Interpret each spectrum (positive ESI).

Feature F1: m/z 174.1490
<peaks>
ion at 58.066, 564 = C3H8N+
ion at 59.050, 35 = C3H7O+
ion at 59.069, 18
ion at 60.056, 21
ion at 70.066, 50 = C4H8N+
ion at 74.060, 14
ion at 81.070, 17
ion at 96.081, 15
ion at 98.097, 178 = C6H12N+
ion at 99.081, 12
ion at 100.076, 12
ion at 114.092, 31 = C6H12NO+
ion at 116.071, 24
ion at 116.107, 58 = C6H14NO+
ion at 138.128, 20
ion at 156.139, 616 = C9H18NO+
ion at 157.142, 34
ion at 174.149, 999 = precursor
</peaks>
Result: The ion is C9H20NO2+. Retention time: 0.3 min.

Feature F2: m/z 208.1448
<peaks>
ion at 58.066, 131 = C3H8N+
ion at 70.066, 43 = C4H8N+
ion at 85.040, 37
ion at 110.071, 35
ion at 123.105, 46
ion at 124.112, 53 = C8H14N+
ion at 135.055, 71 = C7H7N2O+
ion at 146.118, 53
ion at 149.059, 44
ion at 149.071, 205 = C8H9N2O+
ion at 151.087, 415 = C8H11N2O+
ion at 176.094, 32
ion at 191.118, 999 = C11H15N2O+
ion at 192.121, 32
ion at 203.938, 24
ion at 208.144, 800 = precursor
</peaks>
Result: The ion is C11H18N3O+. Retention time: 0.3 min.

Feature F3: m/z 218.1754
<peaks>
ion at 78.055, 56 = C2H8NO2+
ion at 85.028, 196 = C4H5O2+
ion at 118.086, 290 = C5H12NO2+
ion at 142.123, 999 = C8H16NO+
ion at 174.149, 84 = C9H20NO2+
ion at 183.052, 66
ion at 218.175, 638 = precursor
</peaks>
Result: The ion is C11H24NO3+. Retention time: 0.5 min.

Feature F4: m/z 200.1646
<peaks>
ion at 58.066, 999 = C3H8N+
ion at 64.978, 34
ion at 67.054, 30
ion at 69.070, 55 = C5H9+
ion at 74.060, 216 = C3H8NO+
ion at 86.097, 25
ion at 88.969, 22
ion at 99.080, 113 = C6H11O+
ion at 100.076, 208 = C5H10NO+
ion at 112.076, 29
ion at 115.076, 22
ion at 123.117, 42 = C9H15+
ion at 128.951, 41
ion at 135.945, 22
ion at 138.127, 31
ion at 142.103, 58
ion at 146.961, 22
ion at 155.975, 22
ion at 168.138, 171 = C10H18NO+
ion at 176.981, 80
ion at 182.135, 121
ion at 200.165, 493 = precursor
</peaks>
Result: The ion is C11H22NO2+. Retention time: 0.6 min.

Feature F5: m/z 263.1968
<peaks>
ion at 59.050, 39
ion at 64.978, 38
ion at 70.065, 36
ion at 72.045, 63 = C3H6NO+
ion at 81.070, 27
ion at 98.097, 158 = C6H12N+
ion at 114.092, 41 = C6H12NO+
ion at 116.107, 57 = C6H14NO+
ion at 130.086, 523 = C6H12NO2+
ion at 131.089, 30
ion at 156.139, 264 = C9H18NO+
ion at 174.149, 999 = C9H20NO2+
ion at 175.152, 52
ion at 263.197, 181 = precursor
</peaks>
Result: Likely formula C12H26N2O4 ([M+H]+, ion C12H27N2O4+). Retention time: 0.7 min.

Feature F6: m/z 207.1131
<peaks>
ion at 70.066, 350 = C4H8N+
ion at 81.031, 50
ion at 83.081, 54
ion at 84.081, 999 = C5H10N+
ion at 115.087, 180 = C5H11N2O+
ion at 130.065, 185 = C9H8N+
ion at 149.060, 55 = C9H9O2+
ion at 170.060, 134
ion at 188.071, 183
ion at 200.097, 48
</peaks>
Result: The ion is C11H15N2O2+. Retention time: 1.2 min.
Candidates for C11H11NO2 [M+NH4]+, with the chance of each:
Indole-3-propionic acid, O=C(O)CCc1c[nH]c2ccccc12: 0.26
none of these: 0.74

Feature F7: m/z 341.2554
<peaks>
ion at 84.081, 999 = C5H10N+
ion at 86.097, 123 = C5H12N+
ion at 101.108, 72 = C5H13N2+
ion at 129.102, 271 = C6H13N2O+
ion at 157.941, 43
ion at 183.149, 117 = C10H19N2O+
ion at 197.165, 260 = C11H21N2O+
ion at 200.176, 71 = C10H22N3O+
ion at 210.160, 81 = C11H20N3O+
ion at 313.261, 143 = C16H33N4O2+
ion at 323.245, 193 = C17H31N4O2+
ion at 341.255, 252 = precursor
</peaks>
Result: The ion is C17H33N4O3+. Retention time: 1.5 min.

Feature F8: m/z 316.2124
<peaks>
ion at 62.061, 59 = C2H8NO+
ion at 81.070, 61 = C6H9+
ion at 84.081, 31
ion at 102.092, 999 = C5H12NO+
ion at 103.095, 24
ion at 115.039, 43 = C5H7O3+
ion at 123.117, 223 = C9H15+
ion at 128.107, 37
ion at 316.212, 349 = precursor
</peaks>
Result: Likely formula C16H29NO5 ([M+H]+, ion C16H30NO5+). Retention time: 2.0 min.
Candidates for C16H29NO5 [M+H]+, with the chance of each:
COC(=O)CCC(=O)OCCN1C(C)(C)CC(O)CC1(C)C: 0.11
CC1(C)CC(OC(=O)CCCC(=O)O)CC(C)(C)N1CCO (in silico): 0.03
COC(=O)CCC(=O)OC1CC(C)(C)N(CCO)C(C)(C)C1 (in silico): 0.03
none of these: 0.83

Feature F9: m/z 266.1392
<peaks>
ion at 60.081, 67 = C3H10N+
ion at 85.029, 999 = C4H5O2+
ion at 105.034, 62 = C7H5O+
ion at 129.882, 35
ion at 154.960, 32
ion at 190.151, 31
ion at 198.920, 32
ion at 207.066, 135 = C11H11O4+
ion at 248.881, 30
ion at 266.139, 208 = precursor
</peaks>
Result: The ion is C14H20NO4+. Retention time: 2.0 min.

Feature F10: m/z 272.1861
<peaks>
ion at 55.917, 23
ion at 58.066, 999 = C3H8N+
ion at 81.070, 96 = C6H9+
ion at 84.081, 58 = C5H10N+
ion at 84.960, 32
ion at 86.097, 37
ion at 91.864, 26
ion at 91.869, 26
ion at 115.039, 92 = C5H7O3+
ion at 123.117, 284 = C9H15+
ion at 140.143, 118 = C9H18N+
ion at 272.186, 753 = precursor
</peaks>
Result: Likely formula C14H25NO4 ([M+H]+, ion C14H26NO4+). Retention time: 2.2 min.
Candidates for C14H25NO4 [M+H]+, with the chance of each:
COC(=O)CCC(=O)OC1CC(C)(C)NC(C)(C)C1: 0.25
CC1(C)CC(OC(=O)CCCC(=O)O)CC(C)(C)N1: 0.23
CC(CC(=O)OC1CC(C)(C)NC(C)(C)C1)C(=O)O: 0.04
none of these: 0.48

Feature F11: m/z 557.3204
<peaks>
ion at 70.065, 519 = C4H8N+
ion at 72.081, 558 = C4H10N+
ion at 115.087, 199 = C5H11N2O+
ion at 127.087, 445 = C6H11N2O+
ion at 152.081, 91 = C7H10N3O+
ion at 155.082, 420 = C7H11N2O2+
ion at 167.093, 89
ion at 169.109, 210 = C7H13N4O+
ion at 185.104, 167 = C7H13N4O2+
ion at 197.104, 149 = C8H13N4O2+
ion at 197.129, 210 = C10H17N2O2+
ion at 217.134, 235 = C13H17N2O+
ion at 239.151, 999 = C11H19N4O2+
ion at 240.153, 103
ion at 242.126, 143 = C9H16N5O3+
ion at 256.177, 399 = C11H22N5O2+
ion at 274.156, 172 = C15H20N3O2+
ion at 296.173, 225 = C13H22N5O3+
ion at 413.230, 83 = C21H29N6O3+
ion at 529.326, 860 = C26H41N8O4+
ion at 530.328, 162
ion at 557.320, 801 = precursor
</peaks>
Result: Likely formula C27H40N8O5 ([M+H]+, ion C27H41N8O5+). Likely class: Carboxylic acids and derivatives. Retention time: 2.7 min.

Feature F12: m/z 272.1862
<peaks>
ion at 60.081, 86 = C3H10N+
ion at 83.086, 90 = C6H11+
ion at 85.029, 999 = C4H5O2+
ion at 86.032, 25
ion at 111.081, 38
ion at 144.102, 21
ion at 213.113, 190 = C11H17O4+
ion at 272.186, 484 = precursor
</peaks>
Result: [M+H]+ of CAR 7:1, C14H25NO4 (rule-based lipid annotation). Retention time: 2.7 min.

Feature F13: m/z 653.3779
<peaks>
ion at 70.066, 974 = C4H8N+
ion at 84.045, 181 = C4H6NO+
ion at 84.081, 815 = C5H10N+
ion at 86.097, 367 = C5H12N+
ion at 101.071, 147 = C4H9N2O+
ion at 125.071, 635 = C6H9N2O+
ion at 129.102, 429 = C6H13N2O+
ion at 130.066, 173 = C9H8N+
ion at 159.092, 620 = C10H11N2+
ion at 195.113, 302 = C10H15N2O2+
ion at 208.144, 163 = C11H18N3O+
ion at 209.129, 151 = C11H17N2O2+
ion at 226.156, 266 = C11H20N3O2+
ion at 248.140, 147 = C13H18N3O2+
ion at 255.150, 158 = C16H19N2O+
ion at 256.145, 618 = C15H18N3O+
ion at 265.166, 217 = C13H21N4O2+
ion at 272.176, 346 = C16H22N3O+
ion at 284.140, 999 = C16H18N3O2+
ion at 336.204, 345 = C16H26N5O3+
ion at 337.188, 310 = C16H25N4O4+
ion at 523.269, 158
</peaks>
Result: Likely formula C33H48N8O6 ([M+H]+, ion C33H49N8O6+). Likely class: Carboxylic acids and derivatives. Retention time: 2.8 min.

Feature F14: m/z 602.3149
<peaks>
ion at 70.066, 59 = C4H8N+
ion at 84.045, 150 = C4H6NO+
ion at 86.097, 999 = C5H12N+
ion at 87.056, 81 = C3H7N2O+
ion at 102.055, 102 = C4H8NO2+
ion at 132.102, 66 = C6H14NO2+
ion at 181.061, 62 = C8H9N2O3+
ion at 183.113, 186 = C9H15N2O2+
ion at 200.139, 52 = C9H18N3O2+
ion at 211.109, 179 = C10H15N2O3+
ion at 226.083, 160 = C9H12N3O4+
ion at 228.135, 309 = C10H18N3O3+
ion at 244.094, 132 = C10H10N7O+
ion at 246.145, 59 = C10H20N3O4+
ion at 294.146, 113
ion at 340.151, 109 = C15H22N3O6+
ion at 357.178, 139 = C15H25N4O6+
ion at 438.360, 50
ion at 446.795, 50
ion at 472.208, 63
ion at 528.962, 46
ion at 583.888, 45
</peaks>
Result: Likely formula C25H43N7O10 ([M+H]+, ion C25H44N7O10+). Retention time: 2.8 min.

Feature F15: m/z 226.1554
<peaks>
ion at 70.066, 105 = C4H8N+
ion at 84.081, 77 = C5H10N+
ion at 90.977, 74
ion at 125.071, 189 = C6H9N2O+
ion at 129.102, 39
ion at 139.086, 21
ion at 153.066, 23
ion at 167.082, 176 = C8H11N2O2+
ion at 181.133, 58 = C10H17N2O+
ion at 209.129, 999 = C11H17N2O2+
ion at 210.132, 42
ion at 226.155, 469 = precursor
</peaks>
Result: The ion is C11H20N3O2+. Retention time: 2.8 min.

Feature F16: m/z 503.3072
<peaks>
ion at 70.066, 21
ion at 87.044, 100 = C4H7O2+
ion at 89.060, 999 = C4H9O2+ (*CCOCCO)
ion at 133.086, 495 = C6H13O3+ (*CCOCCOCCO)
ion at 177.112, 105 = C8H17O4+ (*CCOCCOCCOCCO)
</peaks>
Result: [M+H]+ of undecaethylene glycol (C22H46O12); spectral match. OCCOCCOCCOCCOCCOCCOCCOCCOCCOCCOCCO. Retention time: 2.9 min.

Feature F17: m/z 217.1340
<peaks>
ion at 70.066, 999 = C4H8N+
ion at 82.066, 25
ion at 105.070, 68 = C8H9+
ion at 120.081, 524 = C8H10N+
ion at 121.084, 35
ion at 148.076, 70 = C9H10NO+
ion at 157.027, 191
ion at 158.029, 38
ion at 172.112, 792 = C12H14N+
ion at 173.115, 35
ion at 217.134, 375 = precursor
</peaks>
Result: Likely formula C13H16N2O ([M+H]+, ion C13H17N2O+). Retention time: 2.9 min.

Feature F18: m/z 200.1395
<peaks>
ion at 64.978, 21
ion at 85.040, 27
ion at 86.097, 999 = C5H12N+
ion at 87.055, 136 = C3H7N2O+
ion at 96.081, 41 = C6H10N+
ion at 98.024, 123 = C4H4NO2+
ion at 99.055, 56 = C4H7N2O+
ion at 113.107, 58 = C6H13N2+
ion at 128.950, 24
ion at 138.091, 202 = C8H12NO+
ion at 141.102, 211 = C7H13N2O+
ion at 155.118, 361 = C8H15N2O+
ion at 176.980, 47
ion at 183.113, 97 = C9H15N2O2+
ion at 200.140, 29 = precursor
</peaks>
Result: Tentative composition C9H18N3O2+. Retention time: 3.2 min.

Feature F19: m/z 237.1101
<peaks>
ion at 81.951, 52
ion at 117.969, 68
ion at 123.042, 999 = C5H8NaO2+
ion at 165.053, 117 = C7H10NaO3+
ion at 179.105, 96 = C9H16NaO2+
ion at 237.110, 765 = precursor
</peaks>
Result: The ion is C11H18NaO4+. Retention time: 3.4 min.

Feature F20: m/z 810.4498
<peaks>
ion at 70.066, 999 = C4H8N+
ion at 72.081, 139 = C4H10N+
ion at 91.866, 65
ion at 112.087, 93 = C5H10N3+
ion at 113.051, 53
ion at 115.087, 85 = C5H11N2O+
ion at 136.076, 422 = C8H10NO+
ion at 189.899, 54
ion at 233.128, 619 = C13H17N2O2+
ion at 235.145, 104 = C13H19N2O2+
ion at 239.152, 99
ion at 261.124, 324 = C14H17N2O3+
ion at 399.834, 72
ion at 459.266, 56 = C29H35N2O3+
ion at 507.103, 63
</peaks>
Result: Likely formula C40H59N9O9 ([M+H]+, ion C40H60N9O9+). Retention time: 3.5 min.
Candidates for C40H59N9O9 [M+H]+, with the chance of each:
CC(C)CC(NC(=O)C(Cc1ccc(O)cc1)NC(=O)C(CCCN=C(N)N)NC(=O)C(NC(=O)C(Cc1ccc(O)cc1)NC(=O)C1CCCN1)C(C)C)C(=O)O: 0.10
none of these: 0.90

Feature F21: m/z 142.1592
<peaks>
ion at 55.055, 430 = C4H7+
ion at 57.070, 171 = C4H9+
ion at 69.070, 947 = C5H9+
ion at 70.074, 37
ion at 72.938, 27
ion at 83.086, 598 = C6H11+
ion at 84.089, 28
ion at 113.964, 63
ion at 120.024, 21
ion at 142.159, 999 = precursor
</peaks>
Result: The ion is C9H20N+. Retention time: 3.5 min.

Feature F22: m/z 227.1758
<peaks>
ion at 72.045, 41 = C3H6NO+
ion at 86.097, 999 = C5H12N+
ion at 90.977, 36
ion at 98.097, 37
ion at 114.091, 154 = C6H12NO+
ion at 154.159, 148 = C10H20N+
ion at 182.154, 312 = C11H20NO+
ion at 199.181, 110 = C11H23N2O+
ion at 227.176, 426 = precursor
</peaks>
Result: The ion is C12H23N2O2+. Retention time: 3.5 min.

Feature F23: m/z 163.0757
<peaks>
ion at 72.938, 25
ion at 91.054, 22
ion at 95.049, 24
ion at 105.034, 999 = C7H5O+
ion at 106.037, 37
ion at 107.049, 448 = C7H7O+
ion at 107.086, 24
ion at 113.964, 84
ion at 119.086, 25
ion at 131.974, 28
ion at 135.081, 218 = C9H11O+
ion at 135.117, 45
ion at 145.101, 30
ion at 163.076, 176 = precursor
</peaks>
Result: The ion is C10H11O2+. Retention time: 4.4 min.

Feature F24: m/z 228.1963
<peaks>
ion at 55.055, 214 = C4H7+
ion at 57.070, 94 = C4H9+
ion at 67.055, 301 = C5H7+
ion at 69.070, 228 = C5H9+
ion at 81.070, 506 = C6H9+
ion at 83.086, 395 = C6H11+
ion at 95.086, 999 = C7H11+
ion at 97.065, 110 = C6H9O+
ion at 97.101, 260 = C7H13+
ion at 109.101, 655 = C8H13+
ion at 111.080, 82 = C7H11O+
ion at 119.086, 146 = C9H11+
ion at 133.101, 218 = C10H13+
ion at 137.096, 92
ion at 147.117, 138 = C11H15+
ion at 151.149, 81 = C11H19+
ion at 153.091, 82
ion at 175.149, 530 = C13H19+
ion at 193.159, 214 = C13H21O+
ion at 210.185, 146 = C13H24NO+
ion at 211.169, 81 = C13H23O2+
ion at 228.197, 91 = precursor
</peaks>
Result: The ion is C13H26NO2+. Likely class: Fatty Acyls. Retention time: 4.7 min.

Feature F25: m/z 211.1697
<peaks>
ion at 55.055, 40 = C4H7+
ion at 57.070, 840 = C4H9+
ion at 67.055, 55 = C5H7+
ion at 70.065, 75
ion at 81.070, 74 = C6H9+
ion at 83.050, 56 = C5H7O+
ion at 85.028, 43 = C4H5O2+
ion at 86.097, 77
ion at 91.869, 41
ion at 95.086, 169 = C7H11+
ion at 97.065, 75 = C6H9O+
ion at 99.044, 372 = C5H7O2+
ion at 109.101, 179 = C8H13+
ion at 123.117, 47 = C9H15+
ion at 137.096, 518 = C9H13O+
ion at 141.091, 42 = C8H13O2+
ion at 151.112, 44 = C10H15O+
ion at 155.107, 999 = C9H15O2+
ion at 156.110, 54
ion at 165.023, 78
ion at 175.149, 46 = C13H19+
ion at 211.169, 339 = precursor
</peaks>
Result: Likely formula C13H22O2 ([M+H]+, ion C13H23O2+). Retention time: 4.8 min.
Candidates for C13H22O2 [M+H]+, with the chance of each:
4,5-ditert-butylcyclopentane-1,3-dione, CC(C)(C)C1C(=O)CC(=O)C1C(C)(C)C: 0.06
4-tert-butyl-4-hydroxy-3,5,5-trimethylcyclohex-2-en-1-one, CC1=CC(=O)CC(C)(C)C1(O)C(C)(C)C: 0.04
none of these: 0.90

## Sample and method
Sample origin: Pseudomonas psychrophila
MS platform: Q Exactive
Preparation in this study: Bacterial SPE extracts; C18 reversed-phase UHPLC, Thermo Q Exactive, positive polarity LC-MS/MS.
Sample: method: C18 RP, positive, Q Exactive
Project: Pseudomonas psychrophila strain JB418 W and M
Accession: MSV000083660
